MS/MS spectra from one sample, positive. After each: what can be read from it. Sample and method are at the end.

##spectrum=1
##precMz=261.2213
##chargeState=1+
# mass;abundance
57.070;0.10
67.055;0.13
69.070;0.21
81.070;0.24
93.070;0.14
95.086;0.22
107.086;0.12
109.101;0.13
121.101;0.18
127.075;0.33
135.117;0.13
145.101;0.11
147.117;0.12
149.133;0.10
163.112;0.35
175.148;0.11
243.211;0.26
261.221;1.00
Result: The ion is C18H29O+. Estimated probability 1.00. Eluted at 210 s.
Annotated peaks: 57.070 C4H9+; 67.055 C5H7+; 69.070 C5H9+; 81.070 C6H9+; 93.070 C7H9+; 95.086 C7H11+; 107.086 C8H11+; 109.101 C8H13+; 121.101 C9H13+; 135.117 C10H15+; 145.101 C11H13+; 147.117 C11H15+; 149.133 C11H17+; 163.112 C11H15O+; 175.148 C13H19+; 243.211 C18H27+; 261.221 C18H29O+ (precursor)

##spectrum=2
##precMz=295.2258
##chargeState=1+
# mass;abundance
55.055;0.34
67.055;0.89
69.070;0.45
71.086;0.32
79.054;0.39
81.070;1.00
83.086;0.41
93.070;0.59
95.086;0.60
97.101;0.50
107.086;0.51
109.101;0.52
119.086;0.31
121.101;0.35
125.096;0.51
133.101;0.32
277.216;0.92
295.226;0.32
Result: The ion is C18H31O3+. Estimated probability 1.00. Eluted at 218 s.
Annotated peaks: 55.055 C4H7+; 67.055 C5H7+; 69.070 C5H9+; 71.086 C5H11+; 79.054 C6H7+; 81.070 C6H9+; 83.086 C6H11+; 93.070 C7H9+; 95.086 C7H11+; 97.101 C7H13+; 107.086 C8H11+; 109.101 C8H13+; 119.086 C9H11+; 121.101 C9H13+; 125.096 C8H13O+; 133.101 C10H13+; 277.216 C18H29O2+; 295.226 C18H31O3+ (precursor)

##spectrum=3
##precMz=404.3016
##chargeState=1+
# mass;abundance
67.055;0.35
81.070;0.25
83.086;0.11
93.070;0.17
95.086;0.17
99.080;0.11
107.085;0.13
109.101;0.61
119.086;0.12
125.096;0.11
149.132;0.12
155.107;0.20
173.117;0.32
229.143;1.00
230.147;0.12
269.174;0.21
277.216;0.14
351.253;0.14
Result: C21H42NO6+; most likely C21H38O6 as [M+NH4]+. No structure assigned. Estimated probability 0.98. Eluted at 212 s.
Annotated peaks: 67.055 C5H7+; 81.070 C6H9+; 83.086 C6H11+; 93.070 C7H9+; 95.086 C7H11+; 99.080 C6H11O+; 107.085 C8H11+; 109.101 C8H13+; 119.086 C9H11+; 125.096 C8H13O+; 149.132 C11H17+; 155.107 C9H15O2+; 173.117 C9H17O3+; 229.143 C12H21O4+; 277.216 C18H29O2+; 351.253 C21H35O4+

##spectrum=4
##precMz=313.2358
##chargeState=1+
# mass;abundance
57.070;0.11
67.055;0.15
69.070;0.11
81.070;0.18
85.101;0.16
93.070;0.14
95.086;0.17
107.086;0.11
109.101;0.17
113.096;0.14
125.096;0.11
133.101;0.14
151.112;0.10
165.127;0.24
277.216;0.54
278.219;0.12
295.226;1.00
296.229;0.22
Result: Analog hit: FA 18:2;O3 | [M+H-H2O]+ | delta +2.0157 | +H2. (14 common, 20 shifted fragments) That gives C18H33O4+. The link is tentative. Eluted at 221 s.
Annotated peaks: 57.070 C4H9+; 67.055 C5H7+; 69.070 C5H9+; 81.070 C6H9+; 85.101 C6H13+; 93.070 C7H9+; 95.086 C7H11+; 107.086 C8H11+; 109.101 C8H13+; 113.096 C7H13O+; 125.096 C8H13O+; 133.101 C10H13+; 151.112 C10H15O+; 165.127 C11H17O+; 277.216 C18H29O2+; 295.226 C18H31O3+

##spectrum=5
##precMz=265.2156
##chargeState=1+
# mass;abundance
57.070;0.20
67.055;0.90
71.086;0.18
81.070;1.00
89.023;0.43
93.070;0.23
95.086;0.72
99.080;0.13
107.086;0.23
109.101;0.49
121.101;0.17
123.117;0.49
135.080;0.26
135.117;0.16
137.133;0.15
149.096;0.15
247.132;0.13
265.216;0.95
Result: The ion is C17H29O2+. Estimated probability 1.00. Eluted at 210 s.
Annotated peaks: 57.070 C4H9+; 67.055 C5H7+; 71.086 C5H11+; 81.070 C6H9+; 93.070 C7H9+; 95.086 C7H11+; 99.080 C6H11O+; 107.086 C8H11+; 109.101 C8H13+; 121.101 C9H13+; 123.117 C9H15+; 135.080 C9H11O+; 135.117 C10H15+; 137.133 C10H17+; 149.096 C10H13O+; 265.216 C17H29O2+ (precursor)

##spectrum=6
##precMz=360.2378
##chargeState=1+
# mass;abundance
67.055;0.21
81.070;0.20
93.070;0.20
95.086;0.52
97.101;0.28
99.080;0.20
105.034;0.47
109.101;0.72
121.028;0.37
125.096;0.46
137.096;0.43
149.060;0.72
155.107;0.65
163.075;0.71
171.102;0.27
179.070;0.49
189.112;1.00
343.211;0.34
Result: Tentative composition C18H34NO6+. Estimated probability 0.57. Eluted at 221 s.
Annotated peaks: 67.055 C5H7+; 81.070 C6H9+; 93.070 C7H9+; 95.086 C7H11+; 97.101 C7H13+; 99.080 C6H11O+; 105.034 C7H5O+; 109.101 C8H13+; 121.028 C7H5O2+; 125.096 C8H13O+; 137.096 C9H13O+; 149.060 C9H9O2+; 155.107 C9H15O2+; 163.075 C10H11O2+; 171.102 C9H15O3+; 179.070 C10H11O3+; 189.112 C9H17O4+; 343.211 C18H31O6+

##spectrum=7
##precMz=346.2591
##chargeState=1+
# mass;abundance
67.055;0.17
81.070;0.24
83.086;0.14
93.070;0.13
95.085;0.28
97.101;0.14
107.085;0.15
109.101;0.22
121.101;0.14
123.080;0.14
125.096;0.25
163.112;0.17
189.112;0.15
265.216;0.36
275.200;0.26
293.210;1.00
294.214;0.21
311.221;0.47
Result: C18H36NO5+; most likely C18H32O5 as [M+NH4]+. No structure assigned. Estimated probability 0.96. Eluted at 208 s.
Annotated peaks: 67.055 C5H7+; 81.070 C6H9+; 83.086 C6H11+; 93.070 C7H9+; 95.085 C7H11+; 97.101 C7H13+; 107.085 C8H11+; 109.101 C8H13+; 121.101 C9H13+; 123.080 C8H11O+; 125.096 C8H13O+; 163.112 C11H15O+; 189.112 C9H17O4+; 265.216 C17H29O2+; 275.200 C18H27O2+; 293.210 C18H29O3+; 311.221 C18H31O4+

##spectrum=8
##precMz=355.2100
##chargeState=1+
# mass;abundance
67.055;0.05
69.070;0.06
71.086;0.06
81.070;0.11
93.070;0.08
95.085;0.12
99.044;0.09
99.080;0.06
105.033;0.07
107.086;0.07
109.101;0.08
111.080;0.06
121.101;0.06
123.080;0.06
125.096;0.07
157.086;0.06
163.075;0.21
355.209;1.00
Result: Tentative composition C19H31O6+. Another ion of the same compound would help confirm this. Estimated probability 0.72. Eluted at 217 s.
Annotated peaks: 67.055 C5H7+; 69.070 C5H9+; 71.086 C5H11+; 81.070 C6H9+; 93.070 C7H9+; 95.085 C7H11+; 99.044 C5H7O2+; 99.080 C6H11O+; 105.033 C7H5O+; 107.086 C8H11+; 109.101 C8H13+; 111.080 C7H11O+; 121.101 C9H13+; 123.080 C8H11O+; 125.096 C8H13O+; 157.086 C8H13O3+; 163.075 C10H11O2+; 355.209 C19H31O6+ (precursor)

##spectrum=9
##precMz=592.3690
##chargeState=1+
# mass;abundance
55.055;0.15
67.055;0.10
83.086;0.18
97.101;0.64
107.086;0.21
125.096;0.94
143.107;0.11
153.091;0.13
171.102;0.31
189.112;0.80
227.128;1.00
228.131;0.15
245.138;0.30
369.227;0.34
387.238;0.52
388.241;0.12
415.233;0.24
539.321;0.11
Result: C29H54NO11+; most likely C29H50O11 as [M+NH4]+. No structure assigned. Estimated probability 1.00. Eluted at 216 s.
Annotated peaks: 55.055 C4H7+; 67.055 C5H7+; 83.086 C6H11+; 97.101 C7H13+; 107.086 C8H11+; 125.096 C8H13O+; 143.107 C8H15O2+; 153.091 C9H13O2+; 171.102 C9H15O3+; 189.112 C9H17O4+; 227.128 C12H19O4+; 245.138 C12H21O5+; 369.227 C20H33O6+; 387.238 C20H35O7+; 415.233 C21H35O8+; 539.321 C29H47O9+

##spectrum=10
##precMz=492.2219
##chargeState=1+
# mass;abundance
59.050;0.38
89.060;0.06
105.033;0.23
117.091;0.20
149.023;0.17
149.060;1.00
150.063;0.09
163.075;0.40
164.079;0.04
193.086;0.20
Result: C25H34NO9+; most likely C25H30O9 as [M+NH4]+. No structure assigned. Estimated probability 0.99. Eluted at 217 s.
Annotated peaks: 59.050 C3H7O+; 89.060 C4H9O2+; 105.033 C7H5O+; 117.091 C6H13O2+; 149.023 C8H5O3+; 149.060 C9H9O2+; 163.075 C10H11O2+; 193.086 C11H13O3+

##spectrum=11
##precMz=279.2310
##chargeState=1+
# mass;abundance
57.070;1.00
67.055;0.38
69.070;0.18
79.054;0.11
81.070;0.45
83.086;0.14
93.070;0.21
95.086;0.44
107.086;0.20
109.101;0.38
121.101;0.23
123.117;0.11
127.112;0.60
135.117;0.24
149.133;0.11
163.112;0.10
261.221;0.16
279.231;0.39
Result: The ion is C18H31O2+. Estimated probability 1.00. Eluted at 210 s.
Annotated peaks: 57.070 C4H9+; 67.055 C5H7+; 69.070 C5H9+; 79.054 C6H7+; 81.070 C6H9+; 83.086 C6H11+; 93.070 C7H9+; 95.086 C7H11+; 107.086 C8H11+; 109.101 C8H13+; 121.101 C9H13+; 123.117 C9H15+; 127.112 C8H15O+; 135.117 C10H15+; 149.133 C11H17+; 163.112 C11H15O+; 261.221 C18H29O+; 279.231 C18H31O2+ (precursor)

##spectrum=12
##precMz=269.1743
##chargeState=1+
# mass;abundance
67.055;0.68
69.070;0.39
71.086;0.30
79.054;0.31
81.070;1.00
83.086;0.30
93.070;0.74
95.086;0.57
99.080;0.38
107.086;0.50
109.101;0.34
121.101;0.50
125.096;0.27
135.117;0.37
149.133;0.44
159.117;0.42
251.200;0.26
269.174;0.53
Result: The ion is C15H25O4+. Estimated probability 1.00. Eluted at 207 s.
Annotated peaks: 67.055 C5H7+; 69.070 C5H9+; 71.086 C5H11+; 79.054 C6H7+; 81.070 C6H9+; 83.086 C6H11+; 93.070 C7H9+; 95.086 C7H11+; 99.080 C6H11O+; 107.086 C8H11+; 109.101 C8H13+; 121.101 C9H13+; 125.096 C8H13O+; 135.117 C10H15+; 149.133 C11H17+; 159.117 C12H15+; 269.174 C15H25O4+ (precursor)

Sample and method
Sample origin: Homo sapiens
MS platform: Q Exactive
Study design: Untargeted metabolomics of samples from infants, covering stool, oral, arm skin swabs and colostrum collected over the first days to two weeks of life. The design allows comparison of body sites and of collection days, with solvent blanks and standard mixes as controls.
Extract: ethanol-water (9:1)
Material: arm skin swab
Time: day 1
Method: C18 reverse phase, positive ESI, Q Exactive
